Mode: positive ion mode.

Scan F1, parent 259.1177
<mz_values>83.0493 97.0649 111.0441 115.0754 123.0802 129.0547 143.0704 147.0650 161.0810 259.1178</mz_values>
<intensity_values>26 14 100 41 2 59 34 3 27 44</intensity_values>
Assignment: Ion formula C12H19O6+; adduct and structure open. It comes off at 5.5 min.

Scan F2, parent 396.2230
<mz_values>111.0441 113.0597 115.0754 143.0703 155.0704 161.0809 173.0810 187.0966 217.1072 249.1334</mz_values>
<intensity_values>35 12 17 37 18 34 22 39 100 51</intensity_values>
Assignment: Likely formula C17H30O9 ([M+NH4]+, ion C17H34NO9+). It comes off at 5.4 min.

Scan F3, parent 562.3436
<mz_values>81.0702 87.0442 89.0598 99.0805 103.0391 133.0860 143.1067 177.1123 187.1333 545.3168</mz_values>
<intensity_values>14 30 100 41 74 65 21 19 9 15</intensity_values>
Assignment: Likely formula C24H48O13 ([M+NH4]+, ion C24H52NO13+). It comes off at 5.4 min.

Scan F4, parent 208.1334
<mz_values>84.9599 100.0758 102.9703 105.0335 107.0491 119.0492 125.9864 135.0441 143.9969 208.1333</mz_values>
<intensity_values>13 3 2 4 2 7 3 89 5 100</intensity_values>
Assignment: Ion formula C12H18NO2+; adduct and structure open. Class: Benzene and substituted derivatives. It comes off at 5.2 min.

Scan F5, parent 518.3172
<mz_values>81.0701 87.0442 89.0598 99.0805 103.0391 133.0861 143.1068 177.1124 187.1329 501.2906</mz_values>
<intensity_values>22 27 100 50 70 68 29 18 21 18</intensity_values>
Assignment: Likely formula C22H44O12 ([M+NH4]+, ion C22H48NO12+). It comes off at 5.3 min.

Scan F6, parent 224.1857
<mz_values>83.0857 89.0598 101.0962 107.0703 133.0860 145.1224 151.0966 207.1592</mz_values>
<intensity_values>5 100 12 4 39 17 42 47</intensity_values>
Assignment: Best structure, with high confidence: Triethylene glycol monobutyl ether, CCCCOCCOCCOCCO (C10H22O4, [M+NH4]+). Class: Organooxygen compounds. It comes off at 5.4 min.
Possible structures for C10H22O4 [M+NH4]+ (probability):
- Triethylene glycol monobutyl ether, CCCCOCCOCCOCCO 0.96
- other 0.04

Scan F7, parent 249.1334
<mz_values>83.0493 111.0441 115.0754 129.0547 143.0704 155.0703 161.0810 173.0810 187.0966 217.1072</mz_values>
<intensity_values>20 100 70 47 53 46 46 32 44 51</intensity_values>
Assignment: Ion formula C11H21O6+; adduct and structure open. It comes off at 5.2 min.

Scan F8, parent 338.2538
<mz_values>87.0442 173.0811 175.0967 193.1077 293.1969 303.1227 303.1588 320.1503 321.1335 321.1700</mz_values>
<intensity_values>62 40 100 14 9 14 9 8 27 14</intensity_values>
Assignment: Likely formula C16H32O6 ([M+NH4]+, ion C16H36NO6+). It comes off at 5.4 min.

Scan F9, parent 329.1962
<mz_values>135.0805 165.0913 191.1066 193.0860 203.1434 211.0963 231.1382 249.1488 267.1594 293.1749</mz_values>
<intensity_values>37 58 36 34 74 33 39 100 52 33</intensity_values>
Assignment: Likely formula C17H28O6 ([M+H]+, ion C17H29O6+). It comes off at 5.3 min.

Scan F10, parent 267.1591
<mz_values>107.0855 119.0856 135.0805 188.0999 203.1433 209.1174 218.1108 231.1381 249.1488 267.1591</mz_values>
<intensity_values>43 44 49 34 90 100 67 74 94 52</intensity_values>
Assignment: Ion formula C15H23O4+; adduct and structure open. It comes off at 5.4 min.

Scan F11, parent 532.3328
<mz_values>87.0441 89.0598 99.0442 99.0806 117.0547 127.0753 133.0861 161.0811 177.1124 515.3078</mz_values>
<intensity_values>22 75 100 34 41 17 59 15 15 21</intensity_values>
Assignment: Likely formula C23H46O12 ([M+NH4]+, ion C23H50NO12+). It comes off at 5.5 min.

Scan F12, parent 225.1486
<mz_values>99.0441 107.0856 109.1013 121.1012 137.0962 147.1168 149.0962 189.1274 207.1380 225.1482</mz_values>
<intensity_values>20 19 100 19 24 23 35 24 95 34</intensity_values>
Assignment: Likely formula C13H20O3 ([M+H]+, ion C13H21O3+). It comes off at 5.4 min.

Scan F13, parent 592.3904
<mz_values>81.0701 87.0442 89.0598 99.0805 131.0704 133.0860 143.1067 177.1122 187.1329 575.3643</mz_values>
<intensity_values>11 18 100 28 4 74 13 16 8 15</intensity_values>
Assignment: Likely formula C26H54O13 ([M+NH4]+, ion C26H58NO13+). Class: Organooxygen compounds. It comes off at 5.5 min.

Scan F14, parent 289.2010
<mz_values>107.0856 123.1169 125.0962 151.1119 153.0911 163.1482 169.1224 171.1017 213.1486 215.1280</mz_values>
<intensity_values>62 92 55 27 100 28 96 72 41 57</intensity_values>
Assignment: Likely formula C15H28O5 ([M+H]+, ion C15H29O5+). It comes off at 5.5 min.

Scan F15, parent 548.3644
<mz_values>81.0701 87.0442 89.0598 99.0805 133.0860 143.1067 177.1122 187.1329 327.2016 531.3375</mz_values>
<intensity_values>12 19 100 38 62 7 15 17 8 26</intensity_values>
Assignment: Likely formula C24H50O12 ([M+NH4]+, ion C24H54NO12+). Class: Organooxygen compounds. It comes off at 5.2 min.

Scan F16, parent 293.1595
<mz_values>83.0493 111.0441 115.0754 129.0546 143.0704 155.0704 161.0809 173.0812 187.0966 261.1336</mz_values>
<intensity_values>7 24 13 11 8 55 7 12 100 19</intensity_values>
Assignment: Likely formula C13H24O7 ([M+H]+, ion C13H25O7+). It comes off at 5.3 min.

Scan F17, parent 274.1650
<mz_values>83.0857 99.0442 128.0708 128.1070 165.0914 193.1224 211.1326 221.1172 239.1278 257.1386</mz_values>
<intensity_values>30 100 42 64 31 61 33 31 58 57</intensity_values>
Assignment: Ion formula C13H24NO5+; adduct and structure open. It comes off at 5.4 min.

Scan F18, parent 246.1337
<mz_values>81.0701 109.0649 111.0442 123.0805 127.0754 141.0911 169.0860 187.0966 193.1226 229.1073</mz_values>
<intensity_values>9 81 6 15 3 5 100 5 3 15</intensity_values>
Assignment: Ion formula C11H20NO5+; adduct and structure open. It comes off at 5.4 min.

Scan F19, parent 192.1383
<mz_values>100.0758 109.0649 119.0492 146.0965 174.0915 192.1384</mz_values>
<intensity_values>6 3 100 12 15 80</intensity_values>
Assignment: Best structure, with high confidence: DEET, CCN(CC)C(=O)c1cccc(C)c1 (C12H17NO, [M+H]+). Class: Benzene and substituted derivatives. It comes off at 5.4 min.
Possible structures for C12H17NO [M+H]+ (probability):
- DEET, CCN(CC)C(=O)c1cccc(C)c1 0.93
- other 0.07

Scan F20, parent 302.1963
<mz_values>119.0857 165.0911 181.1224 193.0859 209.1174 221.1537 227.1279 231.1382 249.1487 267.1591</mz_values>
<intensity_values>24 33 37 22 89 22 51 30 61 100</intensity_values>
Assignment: Likely formula C15H24O5 ([M+NH4]+, ion C15H28NO5+). It comes off at 5.4 min.

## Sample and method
Source given for the study: environmental samples
Acquired on: Q Exactive
Material: reef water dissolved organic matter
Setting: coral reef
Project: Moorea2021 Diel PearlJam Recharge
